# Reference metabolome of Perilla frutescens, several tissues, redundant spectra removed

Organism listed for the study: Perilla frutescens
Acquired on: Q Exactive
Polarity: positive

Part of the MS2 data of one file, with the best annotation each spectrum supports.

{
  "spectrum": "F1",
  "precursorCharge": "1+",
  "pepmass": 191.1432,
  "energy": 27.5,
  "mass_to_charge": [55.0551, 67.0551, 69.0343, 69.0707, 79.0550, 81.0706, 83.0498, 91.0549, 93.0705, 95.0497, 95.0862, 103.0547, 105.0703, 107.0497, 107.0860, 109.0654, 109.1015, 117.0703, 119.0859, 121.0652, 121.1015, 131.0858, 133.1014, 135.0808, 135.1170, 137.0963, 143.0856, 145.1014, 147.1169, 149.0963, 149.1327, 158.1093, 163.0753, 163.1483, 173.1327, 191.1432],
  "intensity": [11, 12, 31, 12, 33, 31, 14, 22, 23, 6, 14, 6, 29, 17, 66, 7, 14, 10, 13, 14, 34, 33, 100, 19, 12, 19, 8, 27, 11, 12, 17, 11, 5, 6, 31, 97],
  "ann": ["C4H7+", "C5H7+", "C4H5O+", "C5H9+", "C6H7+", "C6H9+", "C5H7O+", "C7H7+", "C7H9+", "C6H7O+", "C7H11+", "C8H7+", "C8H9+", "C7H7O+", "C8H11+", "C7H9O+", "C8H13+", "C9H9+", "C9H11+", "C8H9O+", "C9H13+", "C10H11+", "C10H13+", "C9H11O+", "C10H15+", "C9H13O+", "C11H11+", "C11H13+", "C11H15+", "C10H13O+", "C11H17+", "C12H14+•", "", "C12H19+", "C13H17+", "C13H19O+ (precursor)"]
}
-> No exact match. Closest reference: Dihydrojasmonic Acid, CCCCCC1C(=O)CCC1CC(=O)O ([M+H-2H2O]+ 177.1274), shifted by +14.0157 (+CH2). 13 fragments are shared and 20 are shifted. Ion formula C13H19O+. Suggests one more CH2 (methylated form or homolog). Treat the relationship as a lead only.

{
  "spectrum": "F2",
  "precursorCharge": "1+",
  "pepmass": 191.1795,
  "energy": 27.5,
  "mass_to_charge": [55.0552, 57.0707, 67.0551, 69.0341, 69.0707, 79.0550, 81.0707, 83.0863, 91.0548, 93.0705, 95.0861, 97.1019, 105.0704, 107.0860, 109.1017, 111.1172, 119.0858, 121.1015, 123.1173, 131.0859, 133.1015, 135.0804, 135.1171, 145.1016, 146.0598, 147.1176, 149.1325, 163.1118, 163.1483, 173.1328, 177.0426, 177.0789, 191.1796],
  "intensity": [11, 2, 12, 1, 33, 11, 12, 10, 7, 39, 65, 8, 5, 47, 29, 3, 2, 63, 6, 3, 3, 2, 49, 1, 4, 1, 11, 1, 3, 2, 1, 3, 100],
  "ann": ["C4H7+", "", "C5H7+", "", "C5H9+", "C6H7+", "C6H9+", "C6H11+", "C7H7+", "C7H9+", "C7H11+", "C7H13+", "C8H9+", "C8H11+", "C8H13+", "C8H15+", "", "C9H13+", "C9H15+", "", "C10H13+", "", "C10H15+", "", "", "", "C11H17+", "", "C12H19+", "", "", "", "C14H23+ (precursor)"]
}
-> Composition C14H23+; not identified further.

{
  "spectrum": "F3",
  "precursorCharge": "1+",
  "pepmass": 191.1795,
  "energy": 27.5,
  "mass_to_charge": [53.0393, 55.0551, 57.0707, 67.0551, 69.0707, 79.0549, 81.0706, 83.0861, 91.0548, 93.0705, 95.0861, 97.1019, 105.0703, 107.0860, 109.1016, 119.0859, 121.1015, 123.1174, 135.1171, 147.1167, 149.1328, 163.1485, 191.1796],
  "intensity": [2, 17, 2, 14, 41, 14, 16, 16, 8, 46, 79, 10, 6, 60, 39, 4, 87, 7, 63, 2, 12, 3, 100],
  "ann": ["", "C4H7+", "", "C5H7+", "C5H9+", "C6H7+", "C6H9+", "C6H11+", "C7H7+", "C7H9+", "C7H11+", "C7H13+", "C8H9+", "C8H11+", "C8H13+", "C9H11+", "C9H13+", "C9H15+", "C10H15+", "", "C11H17+", "", "C14H23+ (precursor)"]
}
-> Composition C14H23+; not identified further.

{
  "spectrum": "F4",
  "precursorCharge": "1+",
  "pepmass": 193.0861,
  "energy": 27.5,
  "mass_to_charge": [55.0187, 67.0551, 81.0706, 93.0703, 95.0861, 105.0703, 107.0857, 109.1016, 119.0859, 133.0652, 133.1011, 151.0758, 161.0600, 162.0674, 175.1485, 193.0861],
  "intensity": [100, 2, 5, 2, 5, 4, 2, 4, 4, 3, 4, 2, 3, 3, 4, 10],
  "ann": ["C3H3O+", "", "C6H9+", "", "C7H11+", "C8H9+", "", "", "C9H11+", "", "", "", "", "", "", "C11H13O3+ (precursor)"]
}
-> Likely formula C11H12O3 ([M+H]+, ion C11H13O3+).
Chance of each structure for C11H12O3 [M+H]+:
3,4-dimethoxy cinnamaldehyde, COc1ccc(C=CC=O)cc1OC: 0.27
something else: 0.73

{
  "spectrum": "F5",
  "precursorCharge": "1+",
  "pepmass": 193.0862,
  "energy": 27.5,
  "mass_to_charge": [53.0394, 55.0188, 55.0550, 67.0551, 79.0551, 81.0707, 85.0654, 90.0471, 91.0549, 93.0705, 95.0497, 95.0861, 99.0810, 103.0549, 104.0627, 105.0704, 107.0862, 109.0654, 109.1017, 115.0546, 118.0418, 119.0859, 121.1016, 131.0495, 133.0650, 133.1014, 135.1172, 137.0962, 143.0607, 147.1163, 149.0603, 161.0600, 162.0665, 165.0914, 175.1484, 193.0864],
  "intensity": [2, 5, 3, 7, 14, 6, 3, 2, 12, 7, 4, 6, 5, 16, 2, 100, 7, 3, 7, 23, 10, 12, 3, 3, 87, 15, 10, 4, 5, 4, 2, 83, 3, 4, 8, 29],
  "ann": ["", "C3H3O+", "", "C5H7+", "C6H7+", "C6H9+", "", "", "C7H7+", "C7H9+", "C6H7O+", "C7H11+", "", "C8H7+", "", "C8H9+", "C8H11+", "", "C8H13+", "C9H7+", "C8H6O+•", "C9H11+", "", "", "C9H9O+", "", "", "", "", "", "", "C10H9O2+", "", "", "", "C11H13O3+ (precursor)"]
}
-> Composition C11H13O3+; not identified further.
